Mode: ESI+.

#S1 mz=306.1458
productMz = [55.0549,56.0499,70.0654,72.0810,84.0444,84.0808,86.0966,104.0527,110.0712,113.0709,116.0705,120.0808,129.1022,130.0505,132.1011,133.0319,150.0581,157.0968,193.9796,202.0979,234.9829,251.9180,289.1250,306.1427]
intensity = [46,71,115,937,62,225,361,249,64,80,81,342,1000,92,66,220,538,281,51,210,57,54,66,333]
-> Ion C12H24N3O4S+, likely [M+H]+ of C12H23N3O4S; structure open. Class: Carboxylic acids and derivatives. Retention time: 0.9 min.
Peak formulas, by exact mass: 202.0979 C11H12N3O+ | 157.0968 C7H13N2O2+ | 150.0581 C5H12NO2S+ | 133.0319 C5H9O2S+ | 132.1011 C6H14NO2+ | 130.0505 C5H8NO3+ | 129.1022 C6H13N2O+ | 120.0808 C8H10N+ | 116.0705 C5H10NO2+ | 113.0709 C5H9N2O+ | 110.0712 C5H8N3+ | 104.0527 C4H10NS+ | 86.0966 C5H12N+ | 84.0808 C5H10N+ | 84.0444 C4H6NO+ | 72.0810 C4H10N+ | 70.0654 C4H8N+ | 56.0499 C3H6N+ | 55.0549 C4H7+
Possible structures for C12H23N3O4S [M+H]+ (probability): Val-Gly-Met, CSCCC(NC(=O)CNC(=O)C(N)C(C)C)C(=O)O, p=0.23 | Gly-Val-Met, CSCCC(NC(=O)C(NC(=O)CN)C(C)C)C(=O)O, p=0.10 | not listed, p=0.67

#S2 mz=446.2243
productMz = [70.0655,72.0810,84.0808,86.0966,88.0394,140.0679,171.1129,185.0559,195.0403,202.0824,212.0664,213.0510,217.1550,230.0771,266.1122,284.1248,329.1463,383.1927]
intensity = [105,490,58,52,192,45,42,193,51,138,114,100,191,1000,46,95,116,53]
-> Ion C18H32N5O8+, likely [M+H]+ of C18H31N5O8; structure open. Class: Polypeptides. Retention time: 0.9 min.
Peak formulas, by exact mass: 383.1927 C17H27N4O6+ loss of CH5NO2 | 329.1463 C13H21N4O6+ | 284.1248 C12H18N3O5+ | 266.1122 C12H16N3O4+ | 230.0771 C8H12N3O5+ | 217.1550 C10H21N2O3+ | 213.0510 C8H9N2O5+ | 212.0664 C8H10N3O4+ | 202.0824 C7H12N3O4+ | 195.0403 C8H7N2O4+ | 185.0559 C7H9N2O4+ | 171.1129 C8H15N2O2+ | 88.0394 C3H6NO2+ | 86.0966 C5H12N+ | 84.0808 C5H10N+ | 72.0810 C4H10N+ | 70.0655 C4H8N+
Possible structures for C18H31N5O8 [M+H]+ (probability): CC(C)C(NC(=O)C(NC(=O)C(CC(N)=O)NC(=O)C(N)CC(=O)O)C(C)C)C(=O)O (in silico), p=0.18 | not listed, p=0.82

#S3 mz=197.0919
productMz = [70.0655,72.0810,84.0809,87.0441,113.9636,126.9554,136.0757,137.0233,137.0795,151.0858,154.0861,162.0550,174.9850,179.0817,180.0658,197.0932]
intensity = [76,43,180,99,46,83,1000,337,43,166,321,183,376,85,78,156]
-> Composition C9H13N2O3+; not identified further. Retention time: 0.9 min.
Peak formulas, by exact mass: 197.0932 C9H13N2O3+ precursor | 180.0658 C9H10NO3+ loss of NH3 | 179.0817 C9H11N2O2+ loss of H2O | 162.0550 C9H8NO2+ loss of H2O + NH3 | 154.0861 C8H12NO2+ loss of HNCO | 151.0858 C8H11N2O+ loss of CH2O2 | 137.0233 C7H5O3+ loss of C2H8N2 | 136.0757 C8H10NO+ loss of CH3NO2 | 87.0441 C4H7O2+ | 84.0809 C5H10N+ | 72.0810 C4H10N+ | 70.0655 C4H8N+

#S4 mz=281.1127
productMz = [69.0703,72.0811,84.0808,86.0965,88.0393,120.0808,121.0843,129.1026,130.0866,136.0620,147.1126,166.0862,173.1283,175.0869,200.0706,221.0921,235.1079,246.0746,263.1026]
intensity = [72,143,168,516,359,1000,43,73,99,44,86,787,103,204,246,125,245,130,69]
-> [M+H]+ of C13H16N2O5. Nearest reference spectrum Asp-Phe, NC(CC(=O)O)C(=O)NC(Cc1ccccc1)C(=O)O; the fit is partial, so an isomer is as likely. (Carboxylic acids and derivatives). Retention time: 0.9 min.
Peak formulas, by exact mass: 263.1026 C13H15N2O4+ loss of H2O | 246.0746 C13H12NO4+ loss of H2O + NH3 | 235.1079 C12H15N2O3+ loss of CH2O2 | 221.0921 C11H13N2O3+ loss of C2H4O2 | 200.0706 C12H10NO2+ loss of CH7NO3 | 175.0869 C10H11N2O+ | 166.0862 C9H12NO2+ | 120.0808 C8H10N+ | 88.0393 C3H6NO2+

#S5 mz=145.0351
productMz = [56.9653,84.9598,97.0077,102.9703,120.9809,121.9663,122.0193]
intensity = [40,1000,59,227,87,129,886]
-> No confident match or formula. Retention time: 1.0 min.

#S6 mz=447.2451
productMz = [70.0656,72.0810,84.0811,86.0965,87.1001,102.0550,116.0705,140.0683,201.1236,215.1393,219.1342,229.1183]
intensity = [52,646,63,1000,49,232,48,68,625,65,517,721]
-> Ion C19H35N4O8+, likely [M+H]+ of C19H34N4O8; structure open. Class: Polypeptides. Retention time: 1.2 min.
Peak formulas, by exact mass: 229.1183 C10H17N2O4+ | 219.1342 C9H19N2O4+ | 215.1393 C10H19N2O3+ | 201.1236 C9H17N2O3+ | 116.0705 C5H10NO2+ | 102.0550 C4H8NO2+ | 86.0965 C5H12N+ | 84.0811 C5H10N+ | 72.0810 C4H10N+ | 70.0656 C4H8N+
Possible structures for C19H34N4O8 [M+H]+ (probability): CCC(C)C(NC(=O)C(CCC(=O)O)NC(=O)C(N)C(C)C)C(=O)NC(CO)C(=O)O (in silico), p=0.16 | not listed, p=0.84

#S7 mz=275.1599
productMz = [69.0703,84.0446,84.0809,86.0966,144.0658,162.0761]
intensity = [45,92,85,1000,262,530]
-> Ion C12H23N2O5+, likely [M+H]+ of C12H22N2O5; structure open. Class: Carboxylic acids and derivatives. Retention time: 1.2 min.
Peak formulas, by exact mass: 162.0761 C6H12NO4+ | 144.0658 C6H10NO3+ | 86.0966 C5H12N+ | 84.0809 C5H10N+ | 84.0446 C4H6NO+ | 69.0703 C5H9+
Possible structures for C12H22N2O5 [M+H]+ (probability): COC(=O)C(CCC(=O)O)NC(=O)C(N)CC(C)C (in silico), p=0.11 | not listed, p=0.89

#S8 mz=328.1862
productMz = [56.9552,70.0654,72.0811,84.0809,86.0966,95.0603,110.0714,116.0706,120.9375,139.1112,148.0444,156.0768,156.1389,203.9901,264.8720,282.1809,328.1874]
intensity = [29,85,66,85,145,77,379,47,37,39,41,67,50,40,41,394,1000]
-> Ion C15H26N3O5+, likely [M+H]+ of C15H25N3O5; structure open. Class: Carboxylic acids and derivatives. Retention time: 1.2 min.
Peak formulas, by exact mass: 328.1874 C15H26N3O5+ precursor | 282.1809 C14H24N3O3+ loss of CH2O2 | 156.1389 C9H18NO+ | 156.0768 C6H10N3O2+ | 139.1112 C9H15O+ | 116.0706 C5H10NO2+ | 110.0714 C5H8N3+ | 95.0603 C5H7N2+ | 86.0966 C5H12N+ | 84.0809 C5H10N+ | 72.0811 C4H10N+ | 70.0654 C4H8N+
Possible structures for C15H25N3O5 [M+H]+ (probability): O=C(CCCCCCC(O)CO)NC(Cc1cnc[nH]1)C(=O)O (in silico), p=0.11 | not listed, p=0.89

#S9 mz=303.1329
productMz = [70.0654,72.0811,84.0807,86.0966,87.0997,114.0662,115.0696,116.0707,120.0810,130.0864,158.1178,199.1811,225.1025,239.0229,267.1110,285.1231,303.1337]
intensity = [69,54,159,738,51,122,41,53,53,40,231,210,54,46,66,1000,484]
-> Formula C16H18N2O4 ([M+H]+), rings plus double bonds: 9. No structure assigned. Retention time: 1.2 min.
Peak formulas, by exact mass: 303.1337 C16H19N2O4+ precursor | 285.1231 C16H17N2O3+ loss of H2O | 225.1025 C14H13N2O+ loss of C2H6O3 | 130.0864 C6H12NO2+ | 120.0810 C8H10N+ | 116.0707 C5H10NO2+ | 86.0966 C5H12N+ | 84.0807 C5H10N+ | 72.0811 C4H10N+ | 70.0654 C4H8N+

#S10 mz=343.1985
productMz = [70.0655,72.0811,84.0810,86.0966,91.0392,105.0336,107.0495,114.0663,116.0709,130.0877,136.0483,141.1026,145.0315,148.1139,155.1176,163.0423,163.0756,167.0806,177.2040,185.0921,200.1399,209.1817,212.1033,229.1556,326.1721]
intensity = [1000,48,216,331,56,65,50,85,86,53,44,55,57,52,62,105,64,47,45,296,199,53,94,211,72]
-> Ion C15H27N4O5+, likely [M+H]+ of C15H26N4O5; structure open. Retention time: 1.2 min.
Peak formulas, by exact mass: 326.1721 C15H24N3O5+ loss of NH3 | 229.1556 C11H21N2O3+ | 212.1033 C9H14N3O3+ | 200.1399 C9H18N3O2+ | 185.0921 C8H13N2O3+ | 167.0806 C8H11N2O2+ | 163.0756 C10H11O2+ | 155.1176 C8H15N2O+ | 141.1026 C7H13N2O+ | 116.0709 C5H10NO2+ | 114.0663 C4H8N3O+ | 107.0495 C7H7O+ | 105.0336 C7H5O+ | 91.0392 C3H7O3+ | 86.0966 C5H12N+ | 84.0810 C5H10N+ | 72.0811 C4H10N+ | 70.0655 C4H8N+

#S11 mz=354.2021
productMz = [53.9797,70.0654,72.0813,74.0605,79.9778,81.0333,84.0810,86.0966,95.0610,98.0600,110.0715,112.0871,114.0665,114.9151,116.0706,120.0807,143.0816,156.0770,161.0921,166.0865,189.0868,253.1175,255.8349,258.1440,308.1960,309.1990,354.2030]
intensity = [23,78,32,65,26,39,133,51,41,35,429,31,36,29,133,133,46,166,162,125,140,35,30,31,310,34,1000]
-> Ion C17H28N3O5+, likely [M+H]+ of C17H27N3O5; structure open. Retention time: 1.3 min.
Peak formulas, by exact mass: 354.2030 C17H28N3O5+ precursor | 308.1960 C16H26N3O3+ loss of CH2O2 | 258.1440 C11H20N3O4+ loss of C6H8O | 253.1175 C12H17N2O4+ | 189.0868 C7H13N2O4+ | 166.0865 C9H12NO2+ | 161.0921 C6H13N2O3+ | 156.0770 C6H10N3O2+ | 143.0816 C6H11N2O2+ | 120.0807 C8H10N+ | 116.0706 C5H10NO2+ | 114.0665 C4H8N3O+ | 112.0871 C5H10N3+ | 110.0715 C5H8N3+ | 98.0600 C5H8NO+ | 95.0610 C5H7N2+ | 86.0966 C5H12N+ | 84.0810 C5H10N+ | 81.0333 C5H5O+ | 74.0605 C3H8NO+ | 72.0813 C4H10N+ | 70.0654 C4H8N+

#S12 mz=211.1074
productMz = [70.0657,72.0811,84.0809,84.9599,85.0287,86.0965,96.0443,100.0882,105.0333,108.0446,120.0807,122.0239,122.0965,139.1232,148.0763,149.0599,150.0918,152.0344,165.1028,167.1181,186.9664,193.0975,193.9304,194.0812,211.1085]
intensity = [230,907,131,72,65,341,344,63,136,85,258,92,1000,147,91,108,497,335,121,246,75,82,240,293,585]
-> Ion C10H15N2O3+, likely [M+H]+ of C10H14N2O3; structure open. Retention time: 1.3 min.
Peak formulas, by exact mass: 211.1085 C10H15N2O3+ precursor | 194.0812 C10H12NO3+ loss of NH3 | 193.0975 C10H13N2O2+ loss of H2O | 167.1181 C9H15N2O+ loss of CO2 | 165.1028 C9H13N2O+ loss of CH2O2 | 152.0344 C7H6NO3+ loss of C3H9N | 150.0918 C9H12NO+ loss of CH3NO2 | 149.0599 C9H9O2+ loss of CH6N2O | 148.0763 C9H10NO+ loss of CH5NO2 | 139.1232 C8H15N2+ loss of C2O3 | 122.0965 C8H12N+ loss of C2H3NO3 | 122.0239 C6H4NO2+ loss of C4H11NO | 120.0807 C8H10N+ loss of C2H5NO3 | 108.0446 C6H6NO+ | 105.0333 C7H5O+ | 96.0443 C5H6NO+ | 86.0965 C5H12N+ | 85.0287 C4H5O2+ | 84.0809 C5H10N+ | 72.0811 C4H10N+ | 70.0657 C4H8N+
Possible structures for C10H14N2O3 [M+H]+ (probability): NCCCCn1c(C=O)ccc1C(=O)O (in silico), p=0.12 | not listed, p=0.88

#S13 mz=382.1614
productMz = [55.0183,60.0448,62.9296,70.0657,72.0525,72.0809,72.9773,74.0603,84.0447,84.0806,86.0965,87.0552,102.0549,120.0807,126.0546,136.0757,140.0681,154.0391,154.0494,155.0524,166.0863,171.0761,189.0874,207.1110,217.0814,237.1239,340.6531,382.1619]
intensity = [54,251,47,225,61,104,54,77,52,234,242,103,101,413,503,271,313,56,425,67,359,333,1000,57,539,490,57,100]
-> Ion C17H24N3O7+, likely [M+H]+ of C17H23N3O7; structure open. Retention time: 1.3 min.
Peak formulas, by exact mass: 382.1619 C17H24N3O7+ precursor | 237.1239 C12H17N2O3+ | 217.0814 C8H13N2O5+ | 189.0874 C7H13N2O4+ | 171.0761 C7H11N2O3+ | 166.0863 C9H12NO2+ | 154.0494 C7H8NO3+ | 136.0757 C8H10NO+ | 126.0546 C6H8NO2+ | 120.0807 C8H10N+ | 102.0549 C4H8NO2+ | 87.0552 C3H7N2O+ | 86.0965 C5H12N+ | 84.0806 C5H10N+ | 84.0447 C4H6NO+ | 74.0603 C3H8NO+ | 72.0809 C4H10N+ | 70.0657 C4H8N+ | 60.0448 C2H6NO+ | 55.0183 C3H3O+
Possible structures for C17H23N3O7 [M+H]+ (probability): Ser-Glu-Phe, NC(CO)C(=O)NC(CCC(=O)O)C(=O)NC(Cc1ccccc1)C(=O)O, p=0.48 | not listed, p=0.52

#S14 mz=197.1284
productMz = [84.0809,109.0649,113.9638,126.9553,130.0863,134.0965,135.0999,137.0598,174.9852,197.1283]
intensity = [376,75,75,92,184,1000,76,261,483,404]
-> Ion C10H17N2O2+, likely [M+H]+ of C10H16N2O2; structure open. Class: Carboxylic acids and derivatives. Retention time: 1.3 min.
Peak formulas, by exact mass: 197.1283 C10H17N2O2+ precursor | 137.0598 C8H9O2+ loss of C2H8N2 | 134.0965 C9H12N+ loss of CH5NO2 | 130.0863 C6H12NO2+ loss of C4H5N | 109.0649 C7H9O+ loss of C3H8N2O | 84.0809 C5H10N+
Possible structures for C10H16N2O2 [M+H]+ (probability): alpha-Amino-1H-pyrrole-1-hexanoic acid, NC(CCCCn1cccc1)C(=O)O, p=0.36 | Amyclenomycin, NC1C=CC(CCC(N)C(=O)O)C=C1, p=0.06 | not listed, p=0.58

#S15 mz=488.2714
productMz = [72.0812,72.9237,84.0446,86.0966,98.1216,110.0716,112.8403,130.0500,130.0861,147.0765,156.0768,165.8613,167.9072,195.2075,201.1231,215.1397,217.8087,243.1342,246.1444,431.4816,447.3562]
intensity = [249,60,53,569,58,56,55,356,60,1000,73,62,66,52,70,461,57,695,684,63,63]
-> Ion C21H38N5O8+, likely [M+H]+ of C21H37N5O8; structure open. Retention time: 1.4 min.
Peak formulas, by exact mass: 246.1444 C10H20N3O4+ | 243.1342 C11H19N2O4+ | 215.1397 C10H19N2O3+ | 201.1231 C9H17N2O3+ | 156.0768 C6H10N3O2+ | 147.0765 C5H11N2O3+ | 130.0861 C6H12NO2+ | 130.0500 C5H8NO3+ | 110.0716 C5H8N3+ | 86.0966 C5H12N+ | 84.0446 C4H6NO+ | 72.0812 C4H10N+

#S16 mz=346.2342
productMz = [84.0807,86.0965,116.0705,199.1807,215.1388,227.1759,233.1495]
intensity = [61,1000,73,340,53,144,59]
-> Ion C16H32N3O5+, likely [M+H]+ of C16H31N3O5; structure open. Class: Polypeptides. Retention time: 1.5 min.
Peak formulas, by exact mass: 233.1495 C10H21N2O4+ | 227.1759 C12H23N2O2+ | 215.1388 C10H19N2O3+ | 199.1807 C11H23N2O+ | 116.0705 C5H10NO2+ | 86.0965 C5H12N+ | 84.0807 C5H10N+

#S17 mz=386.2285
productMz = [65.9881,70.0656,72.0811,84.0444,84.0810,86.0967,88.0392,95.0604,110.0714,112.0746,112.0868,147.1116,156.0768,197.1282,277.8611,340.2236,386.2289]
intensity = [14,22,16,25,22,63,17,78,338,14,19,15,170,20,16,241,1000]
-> Best ion formula, uncertain: C18H32N3O6+. Class: Carboxylic acids and derivatives. Retention time: 1.6 min.
Peak formulas, by exact mass: 386.2289 C18H32N3O6+ precursor | 340.2236 C17H30N3O4+ loss of CH2O2 | 197.1282 C10H17N2O2+ | 156.0768 C6H10N3O2+ | 112.0868 C5H10N3+ | 110.0714 C5H8N3+ | 95.0604 C5H7N2+ | 88.0392 C3H6NO2+ | 86.0967 C5H12N+ | 84.0810 C5H10N+ | 84.0444 C4H6NO+ | 72.0811 C4H10N+ | 70.0656 C4H8N+

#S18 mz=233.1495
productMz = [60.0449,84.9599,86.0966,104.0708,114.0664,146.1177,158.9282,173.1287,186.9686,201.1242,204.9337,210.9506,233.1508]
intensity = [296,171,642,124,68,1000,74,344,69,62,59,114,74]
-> Ion C10H21N2O4+, likely [M+H]+ of C10H20N2O4; structure open. Class: Carboxylic acids and derivatives. Retention time: 1.7 min.
Peak formulas, by exact mass: 233.1508 C10H21N2O4+ precursor | 201.1242 C9H17N2O3+ loss of CH4O | 173.1287 C8H17N2O2+ loss of C2H4O2 | 146.1177 C7H16NO2+ loss of C3H5NO2 | 104.0708 C4H10NO2+ | 86.0966 C5H12N+ | 60.0449 C2H6NO+
Possible structures for C10H20N2O4 [M+H]+ (probability): CCC(C)C(NC(=O)C(N)CO)C(=O)OC (in silico), p=0.12 | not listed, p=0.88

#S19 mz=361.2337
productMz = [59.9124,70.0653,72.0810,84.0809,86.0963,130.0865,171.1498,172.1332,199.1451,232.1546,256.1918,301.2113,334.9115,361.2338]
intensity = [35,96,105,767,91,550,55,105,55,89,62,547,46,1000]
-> Ion C17H33N2O6+, likely [M+H]+ of C17H32N2O6; structure open. Class: Carboxylic acids and derivatives. Retention time: 1.7 min.
Peak formulas, by exact mass: 361.2338 C17H33N2O6+ precursor | 301.2113 C15H29N2O4+ loss of C2H4O2 | 256.1918 C14H26NO3+ | 232.1546 C11H22NO4+ | 199.1451 C10H19N2O2+ | 172.1332 C9H18NO2+ | 171.1498 C9H19N2O+ | 130.0865 C6H12NO2+ | 86.0963 C5H12N+ | 84.0809 C5H10N+ | 72.0810 C4H10N+ | 70.0653 C4H8N+

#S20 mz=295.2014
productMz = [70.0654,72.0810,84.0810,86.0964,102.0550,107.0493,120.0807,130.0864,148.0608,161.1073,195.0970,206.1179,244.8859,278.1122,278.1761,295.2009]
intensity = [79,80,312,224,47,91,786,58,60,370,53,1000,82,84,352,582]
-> Composition C16H27N2O3+; not identified further. Retention time: 1.7 min.
Peak formulas, by exact mass: 295.2009 C16H27N2O3+ precursor | 278.1761 C16H24NO3+ loss of NH3 | 206.1179 C12H16NO2+ loss of C4H11NO | 161.1073 C10H13N2+ | 130.0864 C6H12NO2+ | 120.0807 C8H10N+ | 107.0493 C7H7O+ | 102.0550 C4H8NO2+ | 86.0964 C5H12N+ | 84.0810 C5H10N+ | 72.0810 C4H10N+ | 70.0654 C4H8N+

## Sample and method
Source: Mus musculus
Mass spectrometer: Q Exactive
Preparation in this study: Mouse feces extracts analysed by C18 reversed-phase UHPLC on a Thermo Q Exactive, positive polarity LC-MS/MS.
Sample metadata: medium: normal chow diet; genotype: ob/ob leptin-deficient; material: feces
Title: SEED - Fpr1
Repository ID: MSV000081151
